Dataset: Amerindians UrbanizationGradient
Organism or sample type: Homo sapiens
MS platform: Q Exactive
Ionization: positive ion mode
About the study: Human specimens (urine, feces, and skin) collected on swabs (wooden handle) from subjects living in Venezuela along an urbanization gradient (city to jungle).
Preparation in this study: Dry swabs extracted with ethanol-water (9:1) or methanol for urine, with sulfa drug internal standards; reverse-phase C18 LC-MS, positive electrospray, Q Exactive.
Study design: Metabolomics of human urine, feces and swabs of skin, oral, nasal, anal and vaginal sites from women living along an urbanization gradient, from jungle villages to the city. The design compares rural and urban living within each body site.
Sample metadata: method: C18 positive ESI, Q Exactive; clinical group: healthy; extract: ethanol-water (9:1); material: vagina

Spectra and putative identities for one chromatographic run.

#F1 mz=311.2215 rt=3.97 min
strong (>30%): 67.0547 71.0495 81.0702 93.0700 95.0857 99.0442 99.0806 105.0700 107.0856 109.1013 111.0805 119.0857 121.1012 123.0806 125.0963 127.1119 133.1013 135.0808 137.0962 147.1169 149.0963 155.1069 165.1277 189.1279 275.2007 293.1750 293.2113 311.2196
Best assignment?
No annotation.

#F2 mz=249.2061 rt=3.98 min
strong (>30%): 59.0497 [C3H7O+] 109.0650 [C7H9O+]
medium (5-30%): 57.0705 [C4H9+] 107.0858 [C8H11+] 115.1121 [C7H15O+] 121.0649 125.0963 135.0806 231.1385
weak (<5%): 85.0650 [C5H9O+] 93.0700 [C7H9+] 145.1013 189.1276
Identity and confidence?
Likely formula C13H28O4 ([M+H]+, ion C13H29O4+).

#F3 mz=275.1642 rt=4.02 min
strong (>30%): 147.0807 [C10H11O+] 275.1644 [precursor]
medium (5-30%): 67.0548 [C5H7+] 69.0704 [C5H9+] 81.0702 [C6H9+] 93.0701 [C7H9+] 95.0857 [C7H11+] 97.0650 [C6H9O+] 99.0445 [C5H7O2+] 105.0703 [C8H9+] 107.0493 [C7H7O+] 107.0858 [C8H11+] 109.0650 [C7H9O+] 109.1015 [C8H13+] 119.0854 [C9H11+] 121.0652 [C8H9O+] 121.1014 133.0650 [C9H9O+] 133.1015 145.1015 [C11H13+] 147.1171 [C11H15+] 159.0806 [C11H11O+] 159.1173 [C12H15+] 171.1174 [C13H15+] 173.0963 [C12H13O+] 210.9514 229.1592 [C16H21O+ (CH2O2 lost)] 257.1906
Annotation?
Ion formula C17H23O3+; adduct and structure open. May be an in-source fragment.

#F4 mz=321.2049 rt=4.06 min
strong (>30%): 109.0650 [C7H9O+] 137.0599 [C8H9O2+] 321.2041 [precursor]
medium (5-30%): 71.0858 [C5H11+] 81.0702 [C6H9+] 85.0650 [C5H9O+] 93.0700 [C7H9+] 95.0492 [C6H7O+] 95.0856 [C7H11+] 99.0441 [C5H7O2+] 99.0806 [C6H11O+] 107.0857 [C8H11+] 109.1013 [C8H13+] 119.0860 [C9H11+] 121.1013 123.0804 125.0962 127.0755 [C7H11O2+] 135.0805 [C9H11O+] 137.0968 [C9H13O+] 149.0963 [C10H13O+] 165.0912 [C10H13O2+] 193.0863 [C11H13O3+] 205.1226 [C13H17O2+] 257.1539 [C17H21O2+ (C2H8O2 lost)] 285.1484 303.1587 303.1950 [C19H27O3+ (H2O lost)]
Best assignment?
Likely formula C19H28O4 ([M+H]+, ion C19H29O4+).

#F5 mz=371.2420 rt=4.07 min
strong (>30%): 67.0547 [C5H7+] 81.0701 [C6H9+] 95.0857 [C7H11+] 97.1013 [C7H13+] 99.0442 [C5H7O2+] 107.0857 [C8H11+] 109.1014 [C8H13+] 125.0963 371.2415 [precursor]
medium (5-30%): 55.0548 [C4H7+] 69.0703 [C5H9+] 79.0546 [C6H7+] 83.0857 [C6H11+] 85.0649 [C5H9O+] 93.0699 [C7H9+] 99.0802 [C6H11O+] 119.0855 [C9H11+] 123.0805 133.1010 155.1074 [C9H15O2+] 167.1070 [C10H15O2+] 173.1173 [C9H17O3+] 175.1121 [C12H15O+] 193.1233 [C12H17O2+] 211.1319 [C12H19O3+] 229.1432 [C12H21O4+] 279.1955 [C17H27O3+ (C3H8O3 lost)] 353.2341 [C20H33O5+ (H2O lost)]
What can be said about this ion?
Ion formula C20H35O6+; adduct and structure open. This ion alone may not settle the call.

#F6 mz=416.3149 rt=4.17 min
strong (>30%): 76.0396 [C2H6NO2+] 99.0442 [C5H7O2+] 323.2736 [C24H35+ (C2H7NO3 lost)]
medium (5-30%): 71.0495 [C4H7O+] 81.0701 [C6H9+] 83.0858 [C6H11+] 85.0650 [C5H9O+] 93.0700 [C7H9+] 95.0857 [C7H11+] 101.0600 [C5H9O2+] 105.0701 [C8H9+] 107.0857 [C8H11+] 109.1015 [C8H13+] 111.0806 [C7H11O+] 119.0854 [C9H11+] 121.1013 123.1169 [C9H15+] 125.0962 133.1014 135.1169 [C10H15+] 145.1013 [C11H13+] 147.1169 [C11H15+] 149.1326 [C11H17+] 161.1332 [C12H17+] 213.1127 213.1636 [C16H21+] 341.2845 [C24H37O+ (C2H5NO2 lost)] 416.3161 [precursor]
What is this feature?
Ion formula C26H42NO3+; adduct and structure open. Class: Steroids and steroid derivatives.

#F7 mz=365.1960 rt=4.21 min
strong (>30%): 99.0442 [C5H7O2+] 165.0912 [C10H13O2+] 365.1937 [precursor]
medium (5-30%): 71.0496 [C4H7O+] 81.0701 [C6H9+] 93.0700 [C7H9+] 95.0494 [C6H7O+] 95.0857 [C7H11+] 97.1013 [C7H13+] 105.0703 [C8H9+] 107.0858 [C8H11+] 109.0649 [C7H9O+] 109.1010 [C8H13+] 119.0861 [C9H11+] 121.1015 123.0420 123.0805 125.0598 [C7H9O2+] 125.0961 133.1012 135.0806 [C9H11O+] 137.0961 [C9H13O+] 147.0806 [C10H11O+] 149.0968 [C10H13O+] 155.1433 [C10H19O+] 159.1019 [C8H15O3+] 163.1121 [C11H15O+] 191.1071 [C12H15O2+]
What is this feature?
Best formula C20H28O6 as [M+H]+; not identified further.

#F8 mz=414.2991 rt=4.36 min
strong (>30%): 76.0396 [C2H6NO2+] 81.0701 [C6H9+] 95.0857 [C7H11+] 107.0856 [C8H11+] 158.0813 [C7H12NO3+] 201.1638 [C15H21+] 209.1173 [C12H17O3+] 215.1799 [C16H23+] 321.2578 [C24H33+ (C2H7NO3 lost)] 339.2690 [C24H35O+ (C2H5NO2 lost)] 414.3012 [precursor]
medium (5-30%): 93.0699 [C7H9+] 109.1013 [C8H13+] 119.0857 [C9H11+] 121.1012 125.0963 133.1011 135.1169 [C10H15+] 145.1012 [C11H13+] 147.1169 [C11H15+] 149.1327 [C11H17+] 159.1169 [C12H15+] 161.1326 [C12H17+] 163.1117 [C11H15O+] 175.1483 [C13H19+] 177.1275 [C12H17O+] 183.1384 [C11H19O2+] 379.2491
What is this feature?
Ion formula C26H40NO3+; adduct and structure open. Class: Steroids and steroid derivatives.

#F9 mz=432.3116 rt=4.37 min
strong (>30%): 76.0396 [C2H6NO2+] 321.2577 [C24H33+] 339.2688 [C24H35O+ (C2H7NO3 lost)] 414.3007 [C26H40NO3+ (H2O lost)]
medium (5-30%): 81.0702 [C6H9+] 85.0650 93.0700 [C7H9+] 95.0855 [C7H11+] 107.0857 [C8H11+] 109.1012 [C8H13+] 119.0855 [C9H11+] 121.1013 125.0963 133.1013 135.1169 [C10H15+] 145.1014 [C11H13+] 147.1169 [C11H15+] 149.1326 [C11H17+] 158.0814 [C7H12NO3+ from *C(C)CCC(=O)NCC(=O)O] 159.1169 [C12H15+] 161.1326 [C12H17+] 163.1120 [C11H15O+] 175.1485 [C13H19+] 177.1277 [C12H17O+] 189.1638 [C14H21+] 201.1640 [C15H21+] 215.1799 [C16H23+] 415.3045
Best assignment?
Putatively Glycoursodeoxycholic acid (C26H43NO5, [M+H-H2O]+): CC(CCC(=O)NCC(=O)O)C1CCC2C3C(O)CC4CC(O)CCC4(C)C3CCC12C

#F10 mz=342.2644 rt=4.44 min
strong (>30%): 85.0286 [C4H5O2+] 342.2646 [precursor]
medium (5-30%): 60.0813 [C3H10N+] 81.0701 [C6H9+] 93.0699 [C7H9+] 95.0856 [C7H11+] 107.0856 [C8H11+] 121.1013 163.1483 [C12H19+] 283.1949 289.1796
weak (<5%): 109.1013 [C8H13+] 139.1119 [C9H15O+]
What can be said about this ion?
Ion formula C19H36NO4+; adduct and structure open.

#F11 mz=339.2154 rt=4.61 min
strong (>30%): 339.2149 [precursor]
medium (5-30%): 69.0703 [C5H9+] 71.0860 [C5H11+] 81.0701 [C6H9+] 93.0701 [C7H9+] 95.0858 [C7H11+] 99.0804 [C6H11O+] 107.0858 [C8H11+] 109.1014 [C8H13+] 121.1015 151.1121 [C10H15O+] 170.0578 293.2112
weak (<5%): 57.0704 [C4H9+] 67.0547 [C5H7+] 83.0857 [C6H11+] 95.0493 [C6H7O+] 97.0650 [C6H9O+] 109.0649 119.0856 [C9H11+] 123.0807 131.0858 [C10H11+] 135.0806 135.1165 [C10H15+] 137.0963 [C9H13O+] 191.1065 [C12H15O2+] 303.2315 321.2426
Which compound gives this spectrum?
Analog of FA 18:3;O; mass difference +43.9898, +CO2. (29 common, 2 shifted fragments) Ion C19H31O5+, neutral C19H30O5. The formula is firmer than the structure.

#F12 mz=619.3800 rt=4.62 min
strong (>30%): 67.0547 [C5H7+] 97.1012 [C7H13+] 107.0857 [C8H11+] 125.0964 133.1014 151.1121 [C10H15O+] 189.1125 [C9H17O4+] 227.1283 [C12H19O4+] 245.1390 [C12H21O5+]
medium (5-30%): 55.0548 [C4H7+] 71.0495 [C4H7O+] 81.0702 [C6H9+] 83.0493 [C5H7O+] 83.0857 [C6H11+] 85.0651 [C5H9O+] 91.0544 [C7H7+] 93.0699 [C7H9+] 95.0857 [C7H11+] 99.0443 [C5H7O2+] 109.1014 [C8H13+] 111.0806 [C7H11O+] 123.0807 135.0808 [C9H11O+] 143.1067 [C8H15O2+] 153.0910 [C9H13O2+] 161.0960 [C11H13O+] 253.1443 [C14H21O4+] 397.2223 [C21H33O7+]
Which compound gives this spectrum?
Ion formula C30H55N2O11+; adduct and structure open. This ion alone may not settle the call.

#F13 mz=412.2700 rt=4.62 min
strong (>30%): 81.0701 [C6H9+] 85.0286 [C4H5O2+] 93.0699 [C7H9+] 95.0859 [C7H11+] 99.0443 [C5H7O2+] 107.0856 [C8H11+] 109.1015 [C8H13+] 123.0808 125.0963 127.1119 [C8H15O+] 223.1333 [C13H19O3+]
medium (5-30%): 67.0548 [C5H7+] 71.0493 [C4H7O+] 83.0495 [C5H7O+] 85.0651 [C5H9O+] 97.0650 [C6H9O+] 109.0650 [C7H9O+] 111.0807 [C7H11O+] 119.0859 [C9H11+] 121.1012 127.0757 [C7H11O2+] 133.1013 135.1169 [C10H15+] 149.0965 [C10H13O+] 151.1121 [C10H15O+] 159.1173 [C12H15+] 205.1230 [C13H17O2+] 209.1176 [C12H17O3+]
What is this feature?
Level 3: CAR 15:3;O2 | C22H37NO6 | [M+H]+.

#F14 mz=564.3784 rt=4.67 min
strong (>30%): 97.1014 [C7H13+] 125.0963 189.1124 [C9H17O4+] 227.1284 [C12H19O4+] 359.2434 [C19H35O6+] 369.2277 387.2386 [C20H35O7+]
medium (5-30%): 55.0548 [C4H7+] 67.0547 [C5H7+] 69.0340 [C4H5O+] 69.0703 [C5H9+] 79.0545 [C6H7+] 81.0702 [C6H9+] 83.0858 [C6H11+] 93.0702 [C7H9+] 107.0857 [C8H11+] 135.0804 [C9H11O+] 143.1069 [C8H15O2+] 153.0914 [C9H13O2+] 171.1018 [C9H15O3+] 199.1329 [C11H19O3+] 217.1439 [C11H21O4+] 245.1386 [C12H21O5+] 267.1968 [C16H27O3+] 511.3293 [C28H47O8+ (2 H2O + NH3 lost)] 529.3394 [C28H49O9+ (H2O + NH3 lost)]
weak (<5%): 95.0859 [C7H11+] 388.2421
Identity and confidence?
Likely formula C28H50O10 ([M+NH4]+, ion C28H54NO10+).

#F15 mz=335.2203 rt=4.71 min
strong (>30%): 89.0599 201.1640 [C15H21+]
medium (5-30%): 71.0495 [C4H7O+] 81.0701 [C6H9+] 93.0700 [C7H9+] 95.0856 [C7H11+] 105.0700 [C8H9+] 109.1014 [C8H13+] 119.0857 [C9H11+] 121.1013 145.1013 [C11H13+] 159.1172 [C12H15+] 167.1070 [C10H15O2+] 199.1484 [C15H19+] 202.1672 247.1695 [C16H23O2+ (C4H8O2 lost)] 271.2057 [C19H27O+ (CH2O2 + H2O lost)] 317.2103 [C20H29O3+ (H2O lost)] 335.2195 [precursor]
weak (<5%): 107.0857 [C8H11+] 125.0961 131.0856 [C10H11+]
What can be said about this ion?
Likely formula C20H30O4 ([M+H]+, ion C20H31O4+).
Possible structures for C20H30O4 [M+H]+ (probability): CC(C)C1(O)C=C2C(=O)CC3C(C)(C(=O)O)CCCC3(C)C2CC1, p=8%; CC1(C(=O)O)CCCC2(C)C3CC4OC(C)(C)C4(O)C=C3CCC12, p=4%; other, p=88%

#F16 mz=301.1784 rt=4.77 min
strong (>30%): 109.1013 [C8H13+] 131.0856 [C10H11+] 255.1743 [C18H23O+ (CH2O2 lost)] 301.1794 [precursor]
medium (5-30%): 81.0701 [C6H9+] 95.0856 [C7H11+] 143.0858 [C11H11+] 173.0960 [C12H13O+]
weak (<5%): 57.0704 [C4H9+] 67.0546 [C5H7+] 69.0703 [C5H9+] 71.0858 [C5H11+] 83.0857 [C6H11+] 93.0699 [C7H9+] 107.0853 [C8H11+] 114.0918 117.0702 [C9H9+] 119.0854 [C9H11+] 121.1011 133.0645 [C9H9O+] 147.0805 [C10H11O+] 159.0806 [C11H11O+] 185.0966 [C13H13O+] 211.1480 [C16H19+ (C3H6O3 lost)] 237.1648 [C18H21+ (CH2O2 + H2O lost)] 256.1777 267.1942 283.1693 [C19H23O2+ (H2O lost)]
Annotation?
Ion formula C19H25O3+; adduct and structure open.

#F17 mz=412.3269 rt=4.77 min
strong (>30%): 71.0859 [C5H11+] 89.0598 [C4H9O2+] 133.0860
medium (5-30%): 57.0704 [C4H9+] 73.0651 [C4H9O+] 177.1123 [C8H17O4+] 201.1849 [C12H25O2+] 283.1750 [C12H27O7+] 395.3007 [C20H43O7+ (NH3 lost)]
weak (<5%): 69.0703 [C5H9+] 113.1326 [C8H17+] 157.1591 [C10H21O+] 245.2108
Which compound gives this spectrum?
Likely formula C20H42O7 ([M+NH4]+, ion C20H46NO7+).
Possible structures for C20H42O7 [M+NH4]+ (probability): CCCCCCCCOCCOCCOCCOCCOCCOCCO, p=47%; CCCCC(CC)COCCOCCOCCOCCOCCOCCO, p=4%; other, p=49%

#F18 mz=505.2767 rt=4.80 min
strong (>30%): 317.1725 [C17H26NaO4+] 505.2768 [precursor]
medium (5-30%): 81.0700 [C6H9+] 93.0700 [C7H9+] 95.0856 [C7H11+] 107.0859 [C8H11+] 109.1015 [C8H13+] 121.1013 125.0965 318.1768
weak (<5%): 119.0858 [C9H11+]
Identity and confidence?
Likely formula C26H42O8 ([M+Na]+, ion C26H42NaO8+).

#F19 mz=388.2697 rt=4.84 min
strong (>30%): 93.0700 [C7H9+]
medium (5-30%): 55.0184 [C3H3O+] 55.0549 [C4H7+] 59.0497 [C3H7O+] 81.0701 [C6H9+] 83.0857 [C6H11+] 86.0601 91.0544 [C7H7+] 95.0493 [C6H7O+] 95.0855 [C7H11+] 109.1015 [C8H13+] 111.0805 [C7H11O+] 132.0658
weak (<5%): 67.0548 [C5H7+] 79.0546 [C6H7+] 97.1012 [C7H13+] 107.0855 [C8H11+] 121.1011 125.0965 135.1167 [C10H15+] 353.2332 [C20H33O5+ (H2O + NH3 lost)]
Identity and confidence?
Ion formula C20H38NO6+; adduct and structure open.

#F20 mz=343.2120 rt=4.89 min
strong (>30%): 67.0547 [C5H7+] 71.0859 [C5H11+] 81.0701 [C6H9+] 93.0701 [C7H9+] 95.0856 [C7H11+] 97.1013 [C7H13+] 99.0805 [C6H11O+] 109.1013 [C8H13+] 125.0962 137.0963 [C9H13O+] 155.1067 [C9H15O2+] 163.1119 [C11H15O+] 189.1123 [C9H17O4+]
medium (5-30%): 55.0548 [C4H7+] 57.0704 [C4H9+] 69.0703 [C5H9+] 79.0546 [C6H7+] 83.0857 [C6H11+] 107.0855 [C8H11+] 119.0857 [C9H11+] 121.1013 135.1169 [C10H15+] 141.0912 [C8H13O2+] 145.1013 [C11H13+] 171.1018 [C9H15O3+] 227.1280 [C12H19O4+] 325.2007 [C18H29O5+ (H2O lost)] 343.2147 [precursor]
Annotation?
Ion formula C18H31O6+; adduct and structure open.

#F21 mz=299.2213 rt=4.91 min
strong (>30%): 263.2006 [C17H27O2+ (2 H2O lost)] 281.2110 [C17H29O3+ (H2O lost)]
medium (5-30%): 55.0548 [C4H7+] 57.0704 [C4H9+] 67.0546 [C5H7+] 69.0703 [C5H9+] 71.0859 [C5H11+] 81.0701 [C6H9+] 83.0857 [C6H11+] 85.1014 [C6H13+] 93.0700 [C7H9+] 95.0856 [C7H11+] 97.1012 [C7H13+] 99.0805 [C6H11O+] 107.0856 [C8H11+] 109.1013 [C8H13+] 111.1170 [C8H15+] 113.0962 [C7H13O+] 119.0856 [C9H11+] 121.1013 123.1169 [C9H15+] 127.1118 [C8H15O+] 133.1013 137.0962 [C9H13O+] 147.1169 [C11H15+] 151.1119 [C10H15O+] 165.1276 [C11H17O+] 253.1952
Annotation?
Likely formula C17H30O4 ([M+H]+, ion C17H31O4+).

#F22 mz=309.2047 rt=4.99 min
strong (>30%): 71.0859 [C5H11+] 81.0702 [C6H9+] 95.0856 [C7H11+] 99.0806 [C6H11O+] 123.0806 273.1852 291.1953 [C18H27O3+ (H2O lost)]
medium (5-30%): 57.0704 [C4H9+] 67.0547 [C5H7+] 69.0703 [C5H9+] 79.0545 [C6H7+] 93.0701 [C7H9+] 95.0493 [C6H7O+] 105.0700 [C8H9+] 107.0856 [C8H11+] 109.0649 [C7H9O+] 109.1014 [C8H13+] 119.0858 [C9H11+] 121.1012 131.0854 [C10H11+] 133.1013 135.0805 [C9H11O+] 151.0756 [C9H11O2+] 151.1118 [C10H15O+] 153.0912 175.1122 [C12H15O+] 193.1226 [C12H17O2+] 309.2040 [precursor]
What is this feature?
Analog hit: FA 18:3;O | [M+H]+ | delta +13.9793 | +O -H2. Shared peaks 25, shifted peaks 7. Ion C18H29O4+, neutral C18H28O4. The formula is firmer than the structure.
